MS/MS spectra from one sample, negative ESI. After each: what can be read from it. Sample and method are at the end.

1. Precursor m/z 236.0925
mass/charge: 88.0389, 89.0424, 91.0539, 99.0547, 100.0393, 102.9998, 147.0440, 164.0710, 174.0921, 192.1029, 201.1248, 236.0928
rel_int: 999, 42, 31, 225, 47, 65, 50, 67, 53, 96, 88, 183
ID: [M-H]- of C12H15NO4: 1-carboxyethylphenylalanine, CC(NC(Cc1ccccc1)C(=O)O)C(=O)O, or an isomer much like it. Class: Carboxylic acids and derivatives. Confidence 0.94. Retention time: 261 s. CE 30.
Annotated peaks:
  88.0389 C3H6NO2-
  100.0393 C4H6NO2-
  147.0440 C9H7O2- (C3H7NO2 lost)
  164.0710 C9H10NO2- (C3H4O2 lost)
  236.0928 C12H14NO4- (precursor)
Structure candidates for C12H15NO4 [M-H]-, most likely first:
  1-carboxyethylphenylalanine, CC(NC(Cc1ccccc1)C(=O)O)C(=O)O (0.43)
  none of these (0.57)

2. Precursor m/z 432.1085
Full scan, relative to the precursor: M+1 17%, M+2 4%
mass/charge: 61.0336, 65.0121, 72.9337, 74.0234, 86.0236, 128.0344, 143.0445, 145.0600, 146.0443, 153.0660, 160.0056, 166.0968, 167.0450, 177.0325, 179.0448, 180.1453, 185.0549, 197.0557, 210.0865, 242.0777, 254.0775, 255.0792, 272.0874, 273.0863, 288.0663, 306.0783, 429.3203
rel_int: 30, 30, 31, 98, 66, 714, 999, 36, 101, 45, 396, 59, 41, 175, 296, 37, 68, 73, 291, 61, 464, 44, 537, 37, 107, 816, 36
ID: Ion C16H22N3O9S-, likely [M-H]- of C16H23N3O9S; structure open. Class: Carboxylic acids and derivatives. Confidence 0.86. Retention time: 264 s. CE 30.
Annotated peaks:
  74.0234 C2H4NO2-
  86.0236 C3H4NO2-
  128.0344 C5H6NO3-
  143.0445 C5H7N2O3-
  146.0443 C5H8NO4-
  153.0660 C7H9N2O2-
  160.0056 C5H6NO3S-
  166.0968 C8H12N3O-
  167.0450 C7H7N2O3-
  179.0448 C8H7N2O3-
  185.0549 C7H9N2O4-
  197.0557 C8H9N2O4-
  210.0865 C9H12N3O3-
  254.0775 C12H14O6-•
  288.0663 C15H14NO3S-
  306.0783 C15H16NO4S-

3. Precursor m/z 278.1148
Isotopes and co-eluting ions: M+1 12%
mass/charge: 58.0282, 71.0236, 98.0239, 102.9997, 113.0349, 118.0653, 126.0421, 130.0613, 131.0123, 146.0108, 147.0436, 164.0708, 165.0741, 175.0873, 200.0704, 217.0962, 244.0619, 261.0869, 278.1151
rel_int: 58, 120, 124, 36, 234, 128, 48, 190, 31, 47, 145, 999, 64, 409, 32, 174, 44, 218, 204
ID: Composition C13H16N3O4-; not identified further. Class: Carboxylic acids and derivatives. Confidence 1.00. Retention time: 292 s. CE 30.
Annotated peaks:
  71.0236 C2H3N2O-
  98.0239 C4H4NO2-
  113.0349 C4H5N2O2-
  118.0653 C8H8N-
  130.0613 C4H8N3O2-
  147.0436 C9H7O2-
  164.0708 C9H10NO2-
  217.0962 C12H13N2O2- (CH3NO2 lost)
  278.1151 C13H16N3O4- (precursor)

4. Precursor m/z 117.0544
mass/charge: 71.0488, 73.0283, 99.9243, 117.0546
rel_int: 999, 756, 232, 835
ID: Composition C5H9O3-; not identified further. Confidence 0.92. Retention time: 298 s. CE 30.
Annotated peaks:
  71.0488 C4H7O- (CH2O2 lost)
  73.0283 C3H5O2- (C2H4O lost)
  117.0546 C5H9O3- (precursor)

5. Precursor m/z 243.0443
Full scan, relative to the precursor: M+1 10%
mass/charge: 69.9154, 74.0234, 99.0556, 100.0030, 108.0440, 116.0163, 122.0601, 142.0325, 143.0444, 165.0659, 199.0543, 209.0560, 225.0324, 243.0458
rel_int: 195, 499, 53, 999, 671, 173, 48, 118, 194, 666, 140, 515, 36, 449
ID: Ion C9H11N2O4S-, likely [M-H]- of C9H12N2O4S; structure open. Class: Carboxylic acids and derivatives. Confidence 0.72. Retention time: 301 s. CE 30.
Annotated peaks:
  74.0234 C2H4NO2-
  99.0556 C4H7N2O-
  100.0030 C3H2NO3-
  108.0440 C6H6NO-
  116.0163 C4H6NOS-
  122.0601 C7H8NO-
  142.0325 C6H8NOS-
  143.0444 C5H7N2O3- (C4H4OS lost)
  165.0659 C8H9N2O2- (CH2O2S lost)
Structure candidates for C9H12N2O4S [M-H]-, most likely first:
  O=C(O)CNC(=O)C1CSC2CCC(=O)N21 (in silico) (0.20)
  none of these (0.80)

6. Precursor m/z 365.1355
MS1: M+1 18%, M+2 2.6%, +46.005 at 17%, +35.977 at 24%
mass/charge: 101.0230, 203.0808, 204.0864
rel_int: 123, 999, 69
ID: Ion C17H21N2O7-, likely [M-H]- of C17H22N2O7; structure open. Class: Carboxylic acids and derivatives. Confidence 0.96. Retention time: 301 s. CE 30.
Annotated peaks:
  101.0230 C4H5O3-
  203.0808 C11H11N2O2-
Structure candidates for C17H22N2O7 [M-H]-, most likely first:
  1-beta-D-Glucopyranosyl-L-tryptophan, NC(Cc1cn(C2OC(CO)C(O)C(O)C2O)c2ccccc12)C(=O)O (0.07)
  N-(1-Deoxy-1-fructosyl)tryptophan, O=C(O)C(Cc1c[nH]c2ccccc12)NCC1(O)OC(CO)C(O)C1O (0.05)
  NC(Cc1c[nH]c2ccccc12)C(=O)OCC1OC(O)C(O)C(O)C1O (0.05)
  NC(Cc1c[nH]c2ccccc12)C(=O)OCC1OC(O)(CO)C(O)C1O (0.03)
  NC(Cc1c[nH]c2ccccc12)C(=O)OC1C(O)OC(CO)C(O)C1O (0.03)
  none of these (0.77)

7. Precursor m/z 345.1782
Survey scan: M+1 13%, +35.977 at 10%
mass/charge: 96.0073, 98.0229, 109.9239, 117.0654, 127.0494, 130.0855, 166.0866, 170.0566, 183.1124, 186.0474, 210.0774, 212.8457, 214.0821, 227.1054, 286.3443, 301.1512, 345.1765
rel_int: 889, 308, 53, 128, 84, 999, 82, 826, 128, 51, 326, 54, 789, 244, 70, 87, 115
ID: Ion C14H25N4O6-, likely [M-H]- of C14H26N4O6; structure open. Class: Polypeptides. Confidence 1.00. Retention time: 312 s. CE 30.
Annotated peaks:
  96.0073 C4H2NO2-
  117.0654 C4H9N2O2-
  127.0494 C5H7N2O2-
  130.0855 C6H12NO2-
  166.0866 C9H12NO2-
  170.0566 C8H10O4-•
  183.1124 C9H15N2O2-
  210.0774 C13H10N2O-•
  214.0821 C8H12N3O4-
  345.1765 C14H25N4O6- (precursor)
Structure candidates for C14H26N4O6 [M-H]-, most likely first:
  Thr-Asn-Leu, CC(C)CC(NC(=O)C(CC(N)=O)NC(=O)C(N)C(C)O)C(=O)O (0.09)
  Thr-Asn-Ile, CCC(C)C(NC(=O)C(CC(N)=O)NC(=O)C(N)C(C)O)C(=O)O (0.05)
  none of these (0.86)

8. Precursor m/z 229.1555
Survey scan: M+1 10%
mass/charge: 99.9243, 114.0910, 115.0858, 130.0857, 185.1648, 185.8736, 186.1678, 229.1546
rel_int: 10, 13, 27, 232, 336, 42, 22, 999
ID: Ion C11H21N2O3-, likely [M-H]- of C11H22N2O3; structure open. Class: Carboxylic acids and derivatives. Confidence 0.99. Retention time: 333 s. CE 30.
Annotated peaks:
  115.0858 C5H11N2O-
  130.0857 C6H12NO2- (C5H9NO lost)
  185.1648 C10H21N2O- (CO2 lost)
  229.1546 C11H21N2O3- (precursor)
Structure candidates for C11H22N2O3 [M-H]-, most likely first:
  Valylleucine, CC(C)CC(NC(=O)C(N)C(C)C)C(=O)O (0.19)
  ValylIsoleucine, CCC(C)C(NC(=O)C(N)C(C)C)C(=O)O (0.10)
  none of these (0.71)

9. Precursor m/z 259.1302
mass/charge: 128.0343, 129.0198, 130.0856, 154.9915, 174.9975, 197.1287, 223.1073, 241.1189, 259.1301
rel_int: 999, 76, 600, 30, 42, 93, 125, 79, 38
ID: Composition C11H19N2O5-; not identified further. Class: Carboxylic acids and derivatives. Confidence 1.00. Retention time: 338 s. CE 30.
Annotated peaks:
  128.0343 C5H6NO3-
  130.0856 C6H12NO2-
  197.1287 C10H17N2O2- (CH2O3 lost)
  223.1073 C11H15N2O3- (2 H2O lost)
  259.1301 C11H19N2O5- (precursor)

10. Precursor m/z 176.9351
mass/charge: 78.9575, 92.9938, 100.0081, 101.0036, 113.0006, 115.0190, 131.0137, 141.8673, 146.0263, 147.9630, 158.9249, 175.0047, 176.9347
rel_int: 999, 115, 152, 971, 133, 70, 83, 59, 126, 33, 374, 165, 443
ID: No confident match or formula. Retention time: 356 s. CE 30.

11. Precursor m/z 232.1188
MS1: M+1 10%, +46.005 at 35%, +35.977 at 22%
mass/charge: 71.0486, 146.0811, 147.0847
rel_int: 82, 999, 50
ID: Ion C10H18NO5-, likely [M-H]- of C10H19NO5; structure open. Class: Carboxylic acids and derivatives. Confidence 0.98. Retention time: 383 s. CE 30.
Annotated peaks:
  71.0486 C4H7O-
  146.0811 C6H12NO3- (C4H6O2 lost)
Structure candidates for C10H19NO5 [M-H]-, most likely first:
  Methyl pantothenate, COC(=O)CCNC(=O)C(O)C(C)(C)CO (0.45)
  CC(CNC(=O)C(O)C(C)(C)CO)C(=O)O (0.05)
  Hopantenic acid, CC(C)(CO)C(O)C(=O)NCCCC(=O)O (0.04)
  none of these (0.46)

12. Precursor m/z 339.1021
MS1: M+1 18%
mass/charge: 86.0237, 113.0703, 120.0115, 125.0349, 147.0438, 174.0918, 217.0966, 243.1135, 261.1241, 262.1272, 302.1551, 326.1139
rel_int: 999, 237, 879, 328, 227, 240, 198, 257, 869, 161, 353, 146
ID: Ion C15H19N2O5S-, likely [M-H]- of C15H20N2O5S; structure open. Class: Carboxylic acids and derivatives. Confidence 0.98. Retention time: 391 s. CE 30.
Annotated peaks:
  86.0237 C3H4NO2-
  113.0703 C5H9N2O-
  120.0115 C3H6NO2S-
  125.0349 C5H5N2O2-
  147.0438 C9H7O2-
  174.0918 C11H12NO-
  217.0966 C12H13N2O2-
Structure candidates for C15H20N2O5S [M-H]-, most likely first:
  CC(NC(Cc1ccccc1)C(=O)O)C(=O)NC(CS)C(=O)O (in silico) (0.16)
  none of these (0.84)

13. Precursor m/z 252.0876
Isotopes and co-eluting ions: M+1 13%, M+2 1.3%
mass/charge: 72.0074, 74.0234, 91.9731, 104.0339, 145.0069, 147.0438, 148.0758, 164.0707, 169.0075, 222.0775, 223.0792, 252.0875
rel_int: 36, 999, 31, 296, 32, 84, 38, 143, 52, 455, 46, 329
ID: Composition C12H14NO5-; not identified further. Class: Carboxylic acids and derivatives. Confidence 0.99. Retention time: 435 s. CE 30.
Annotated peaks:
  74.0234 C2H4NO2-
  104.0339 C3H6NO3-
  147.0438 C9H7O2-
  164.0707 C9H10NO2- (C3H4O3 lost)
  252.0875 C12H14NO5- (precursor)

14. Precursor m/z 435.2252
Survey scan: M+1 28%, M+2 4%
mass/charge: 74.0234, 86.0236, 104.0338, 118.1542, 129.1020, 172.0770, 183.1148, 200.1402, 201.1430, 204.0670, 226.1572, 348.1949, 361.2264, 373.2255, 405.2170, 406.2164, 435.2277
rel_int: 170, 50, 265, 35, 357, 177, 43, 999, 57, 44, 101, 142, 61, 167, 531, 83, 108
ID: Ion C21H31N4O6-, likely [M-H]- of C21H32N4O6; structure open. Class: Polypeptides. Confidence 0.95. Retention time: 452 s. CE 30.
Annotated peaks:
  74.0234 C2H4NO2-
  86.0236 C3H4NO2-
  104.0338 C3H6NO3-
  129.1020 C6H13N2O-
  226.1572 C16H20N-

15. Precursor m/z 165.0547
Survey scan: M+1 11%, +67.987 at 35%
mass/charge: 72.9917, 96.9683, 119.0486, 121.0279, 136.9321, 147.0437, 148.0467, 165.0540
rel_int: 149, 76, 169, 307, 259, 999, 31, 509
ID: Composition C9H9O3-; not identified further. Class: Phenylpropanoic acids. Confidence 1.00. Retention time: 471 s. CE 30.
Annotated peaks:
  72.9917 C2HO3- (C7H8 lost)
  119.0486 C8H7O- (CH2O2 lost)
  121.0279 C7H5O2- (C2H4O lost)
  147.0437 C9H7O2- (H2O lost)
  165.0540 C9H9O3- (precursor)

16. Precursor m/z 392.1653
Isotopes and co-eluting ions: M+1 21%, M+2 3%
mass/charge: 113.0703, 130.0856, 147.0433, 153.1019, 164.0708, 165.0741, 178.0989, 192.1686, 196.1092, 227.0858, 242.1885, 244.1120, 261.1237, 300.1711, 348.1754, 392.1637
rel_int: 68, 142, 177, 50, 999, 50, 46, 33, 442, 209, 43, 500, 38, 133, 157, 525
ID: Composition C19H26N3O4S-; not identified further. Class: Carboxylic acids and derivatives. Confidence 0.99. Retention time: 480 s. CE 30.
Annotated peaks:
  113.0703 C5H9N2O-
  130.0856 C6H12NO2-
  147.0433 C9H7O2-
  153.1019 C8H13N2O-
  164.0708 C9H10NO2-
  196.1092 C11H16O3-•
  242.1885 C17H24N-
  392.1637 C19H26N3O4S- (precursor)

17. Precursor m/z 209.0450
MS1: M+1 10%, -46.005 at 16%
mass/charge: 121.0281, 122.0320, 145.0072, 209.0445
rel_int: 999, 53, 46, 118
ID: Composition C10H9O5-; not identified further. Class: Benzene and substituted derivatives. Confidence 0.99. Retention time: 482 s. CE 30.
Annotated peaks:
  121.0281 C7H5O2- (C3H4O3 lost)
  209.0445 C10H9O5- (precursor)

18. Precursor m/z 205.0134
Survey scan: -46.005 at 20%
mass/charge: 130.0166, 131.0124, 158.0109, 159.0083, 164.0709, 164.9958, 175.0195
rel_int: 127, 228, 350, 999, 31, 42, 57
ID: Unassigned. Retention time: 491 s. CE 30.

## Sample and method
Species: Homo sapiens
Mass spectrometer: Agilent 6545 QTOF
Material: breast cancer cells
Extract: 80% methanol
Genotype: control (empty vector)
Strain: MDA-MB-231
This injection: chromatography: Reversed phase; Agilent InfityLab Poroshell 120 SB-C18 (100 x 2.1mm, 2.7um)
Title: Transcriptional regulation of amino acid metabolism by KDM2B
